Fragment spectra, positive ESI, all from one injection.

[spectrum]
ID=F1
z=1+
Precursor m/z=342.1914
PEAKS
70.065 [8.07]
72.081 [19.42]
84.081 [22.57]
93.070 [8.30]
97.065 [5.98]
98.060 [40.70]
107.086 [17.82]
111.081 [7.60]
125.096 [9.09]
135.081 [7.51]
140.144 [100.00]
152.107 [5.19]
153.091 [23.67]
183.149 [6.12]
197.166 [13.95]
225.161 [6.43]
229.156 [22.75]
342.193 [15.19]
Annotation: The ion is C17H28NO6+. (p = 0.96). RT = 5.3 min.
Assigned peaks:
  m/z 70.065 C4H8N+
  m/z 72.081 C4H10N+
  m/z 84.081 C5H10N+
  m/z 93.070 C7H9+
  m/z 97.065 C6H9O+
  m/z 98.060 C5H8NO+
  m/z 107.086 C8H11+
  m/z 111.081 C7H11O+
  m/z 125.096 C8H13O+
  m/z 135.081 C9H11O+
  m/z 140.144 C9H18N+
  m/z 152.107 C9H14NO+ (loss of C8H14O5)
  m/z 153.091 C9H13O2+ (loss of C8H15NO4)
  m/z 342.193 C17H28NO6+ precursor

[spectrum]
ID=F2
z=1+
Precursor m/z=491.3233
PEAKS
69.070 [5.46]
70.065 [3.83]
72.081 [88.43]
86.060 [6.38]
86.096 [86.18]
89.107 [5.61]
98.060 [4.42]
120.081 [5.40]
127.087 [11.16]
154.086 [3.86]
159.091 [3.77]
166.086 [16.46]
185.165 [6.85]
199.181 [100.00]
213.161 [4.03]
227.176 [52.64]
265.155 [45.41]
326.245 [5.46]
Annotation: Likely formula C26H42N4O5 ([M+H]+, ion C26H43N4O5+). Class: Polypeptides. (p = 0.97). RT = 5.4 min.
Chance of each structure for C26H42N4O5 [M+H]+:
  0.13 CC(C)CC(N)C(=O)NC(CC(C)C)C(=O)NC(C(=O)NC(Cc1ccccc1)C(=O)O)C(C)C
  0.03 CCC(C)C(NC(=O)C(N)CC(C)C)C(=O)NC(C(=O)NC(Cc1ccccc1)C(=O)O)C(C)C (in silico)
  0.84 other
Assigned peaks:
  m/z 69.070 C5H9+
  m/z 72.081 C4H10N+
  m/z 86.060 C4H8NO+
  m/z 86.096 C5H12N+
  m/z 89.107 C4H13N2+
  m/z 98.060 C5H8NO+
  m/z 120.081 C8H10N+
  m/z 127.087 C6H11N2O+
  m/z 166.086 C9H12NO2+
  m/z 185.165 C10H21N2O+
  m/z 199.181 C11H23N2O+
  m/z 213.161 C11H21N2O2+
  m/z 227.176 C12H23N2O2+
  m/z 265.155 C14H21N2O3+
  m/z 326.245 C17H32N3O3+ (loss of C9H11NO2)

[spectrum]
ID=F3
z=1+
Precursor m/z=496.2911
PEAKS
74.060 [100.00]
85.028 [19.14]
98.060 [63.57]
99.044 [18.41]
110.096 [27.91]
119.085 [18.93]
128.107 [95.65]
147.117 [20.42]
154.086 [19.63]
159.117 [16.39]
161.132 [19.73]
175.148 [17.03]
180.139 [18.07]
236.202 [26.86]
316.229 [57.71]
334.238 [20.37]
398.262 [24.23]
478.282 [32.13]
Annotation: The ion is C26H42NO8+. (p = 0.99). RT = 5.4 min.
Assigned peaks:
  m/z 74.060 C3H8NO+
  m/z 85.028 C4H5O2+
  m/z 98.060 C5H8NO+
  m/z 99.044 C5H7O2+
  m/z 110.096 C7H12N+
  m/z 119.085 C9H11+
  m/z 128.107 C7H14NO+
  m/z 147.117 C11H15+
  m/z 154.086 C8H12NO2+
  m/z 159.117 C12H15+
  m/z 161.132 C12H17+
  m/z 175.148 C13H19+
  m/z 180.139 C11H18NO+
  m/z 236.202 C15H26NO+
  m/z 334.238 C20H32NO3+ (loss of C6H10O5)

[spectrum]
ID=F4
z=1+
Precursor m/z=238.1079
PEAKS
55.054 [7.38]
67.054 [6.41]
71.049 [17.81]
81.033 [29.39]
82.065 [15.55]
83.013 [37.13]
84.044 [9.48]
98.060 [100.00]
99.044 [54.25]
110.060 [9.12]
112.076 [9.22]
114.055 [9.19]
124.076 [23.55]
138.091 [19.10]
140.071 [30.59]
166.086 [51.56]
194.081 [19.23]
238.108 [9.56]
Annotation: The ion is C12H16NO4+. (p = 0.99). RT = 5.4 min.
Assigned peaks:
  m/z 55.054 C4H7+ (loss of C8H9NO4)
  m/z 67.054 C5H7+ (loss of C7H9NO4)
  m/z 71.049 C4H7O+ (loss of C8H9NO3)
  m/z 81.033 C5H5O+ (loss of C7H11NO3)
  m/z 82.065 C5H8N+ (loss of C7H8O4)
  m/z 83.013 C4H3O2+ (loss of C8H13NO2)
  m/z 84.044 C4H6NO+ (loss of C8H10O3)
  m/z 98.060 C5H8NO+ (loss of C7H8O3)
  m/z 99.044 C5H7O2+ (loss of C7H9NO2)
  m/z 110.060 C6H8NO+ (loss of C6H8O3)
  m/z 112.076 C6H10NO+ (loss of C6H6O3)
  m/z 114.055 C5H8NO2+ (loss of C7H8O2)
  m/z 124.076 C7H10NO+ (loss of C5H6O3)
  m/z 138.091 C8H12NO+ (loss of C4H4O3)
  m/z 140.071 C7H10NO2+ (loss of C5H6O2)
  m/z 166.086 C9H12NO2+ (loss of C3H4O2)
  m/z 194.081 C10H12NO3+ (loss of C2H4O)
  m/z 238.108 C12H16NO4+ precursor

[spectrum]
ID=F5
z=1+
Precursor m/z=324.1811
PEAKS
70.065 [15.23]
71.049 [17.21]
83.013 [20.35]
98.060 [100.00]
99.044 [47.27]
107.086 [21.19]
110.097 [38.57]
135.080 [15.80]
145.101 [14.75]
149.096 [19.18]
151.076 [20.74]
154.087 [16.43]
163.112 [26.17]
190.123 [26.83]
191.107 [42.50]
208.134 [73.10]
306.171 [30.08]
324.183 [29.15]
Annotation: Likely formula C17H25NO5 ([M+H]+, ion C17H26NO5+). (p = 0.85). RT = 5.4 min.
Assigned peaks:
  m/z 70.065 C4H8N+
  m/z 71.049 C4H7O+
  m/z 83.013 C4H3O2+
  m/z 98.060 C5H8NO+
  m/z 99.044 C5H7O2+
  m/z 107.086 C8H11+
  m/z 110.097 C7H12N+
  m/z 135.080 C9H11O+ (loss of C8H15NO4)
  m/z 145.101 C11H13+ (loss of C6H13NO5)
  m/z 149.096 C10H13O+ (loss of C7H13NO4)
  m/z 151.076 C9H11O2+ (loss of C8H15NO3)
  m/z 154.087 C8H12NO2+ (loss of C9H14O3)
  m/z 163.112 C11H15O+ (loss of C6H11NO4)
  m/z 190.123 C12H16NO+ (loss of C5H10O4)
  m/z 191.107 C12H15O2+ (loss of C5H11NO3)
  m/z 208.134 C12H18NO2+ (loss of C5H8O3)
  m/z 324.183 C17H26NO5+ precursor

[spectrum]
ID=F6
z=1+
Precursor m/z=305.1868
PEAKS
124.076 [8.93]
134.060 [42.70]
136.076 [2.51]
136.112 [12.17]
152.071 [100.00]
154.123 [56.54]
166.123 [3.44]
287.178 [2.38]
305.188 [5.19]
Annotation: Likely formula C17H24N2O3 ([M+H]+, ion C17H25N2O3+). Class: Pyridines and derivatives. (p = 0.89). RT = 5.4 min.
Assigned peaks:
  m/z 124.076 C7H10NO+ (loss of C10H15NO2)
  m/z 134.060 C8H8NO+ (loss of C9H17NO2)
  m/z 136.112 C9H14N+ (loss of C8H11NO3)
  m/z 152.071 C8H10NO2+ (loss of C9H15NO)
  m/z 154.123 C9H16NO+ (loss of C8H9NO2)
  m/z 305.188 C17H25N2O3+ precursor

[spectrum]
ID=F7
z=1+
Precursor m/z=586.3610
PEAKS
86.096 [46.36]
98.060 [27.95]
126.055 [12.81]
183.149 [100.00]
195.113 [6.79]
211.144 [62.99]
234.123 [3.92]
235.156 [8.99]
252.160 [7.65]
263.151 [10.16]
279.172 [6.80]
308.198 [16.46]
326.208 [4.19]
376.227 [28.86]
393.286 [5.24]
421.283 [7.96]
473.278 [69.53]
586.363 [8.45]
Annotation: Likely formula C31H47N5O6 ([M+H]+, ion C31H48N5O6+). (p = 0.96). RT = 5.4 min.
Chance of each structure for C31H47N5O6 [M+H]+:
  0.08 CCC(C)C(N)C(=O)N1CCCC1C(=O)N1CCCC1C(=O)NC(CC(C)C)C(=O)NC(Cc1ccccc1)C(=O)O (in silico)
  0.05 CC(C)CC(N)C(=O)N1CCCC1C(=O)N1CCCC1C(=O)NC(CC(C)C)C(=O)NC(Cc1ccccc1)C(=O)O (in silico)
  0.87 other
Assigned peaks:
  m/z 86.096 C5H12N+
  m/z 98.060 C5H8NO+
  m/z 126.055 C6H8NO2+
  m/z 183.149 C10H19N2O+
  m/z 195.113 C10H15N2O2+
  m/z 211.144 C11H19N2O2+
  m/z 235.156 C12H19N4O+
  m/z 252.160 C14H22NO3+
  m/z 263.151 C13H19N4O2+
  m/z 308.198 C16H26N3O3+
  m/z 326.208 C16H28N3O4+
  m/z 376.227 C25H30NO2+
  m/z 393.286 C21H37N4O3+ (loss of C10H11NO3)
  m/z 586.363 C31H48N5O6+ precursor

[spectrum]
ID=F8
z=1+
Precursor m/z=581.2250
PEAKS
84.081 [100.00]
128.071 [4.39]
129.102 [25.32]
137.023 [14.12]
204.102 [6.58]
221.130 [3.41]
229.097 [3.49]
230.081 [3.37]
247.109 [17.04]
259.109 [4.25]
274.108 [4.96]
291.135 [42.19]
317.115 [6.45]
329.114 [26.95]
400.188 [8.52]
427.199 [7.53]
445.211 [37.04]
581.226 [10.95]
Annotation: Level 4: C32H31F3N2O5 | [M+H]+. RT = 5.5 min.
Assigned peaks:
  m/z 84.081 C5H10N+
  m/z 128.071 C6H10NO2+
  m/z 129.102 C6H13N2O+
  m/z 259.109 C11H16FN2O4+
  m/z 581.226 C32H32F3N2O5+ precursor

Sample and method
Sample origin: Burkholderia
Acquired on: Orbitrap ID-X
Run details: extract: butanol; medium: M9; method: Orbitrap ID-X LC-MS/MS
Title: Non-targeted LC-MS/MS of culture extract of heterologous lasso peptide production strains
